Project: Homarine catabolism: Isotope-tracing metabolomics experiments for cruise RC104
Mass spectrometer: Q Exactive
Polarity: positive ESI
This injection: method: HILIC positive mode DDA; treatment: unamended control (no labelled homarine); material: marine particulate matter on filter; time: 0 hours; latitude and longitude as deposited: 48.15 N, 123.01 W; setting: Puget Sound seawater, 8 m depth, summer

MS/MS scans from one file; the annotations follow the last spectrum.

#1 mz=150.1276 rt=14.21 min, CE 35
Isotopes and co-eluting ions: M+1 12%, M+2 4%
150.1277 100 precursor
135.1045 2 C9H13N+•
121.0887 1 C8H11N+•
100.0249 1
#2 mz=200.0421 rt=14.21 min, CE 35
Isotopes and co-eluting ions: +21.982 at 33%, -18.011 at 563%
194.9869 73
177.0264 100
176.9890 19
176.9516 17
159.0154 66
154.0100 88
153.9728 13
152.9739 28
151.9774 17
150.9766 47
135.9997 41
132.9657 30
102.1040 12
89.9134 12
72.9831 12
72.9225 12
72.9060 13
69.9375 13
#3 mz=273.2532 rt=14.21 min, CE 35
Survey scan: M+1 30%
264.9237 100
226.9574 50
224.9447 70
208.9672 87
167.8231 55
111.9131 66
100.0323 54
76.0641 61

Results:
1 (150.1276): Composition C10H16N+; not identified further.
2 (200.0421): Not annotated.
3 (273.2532): Unassigned.
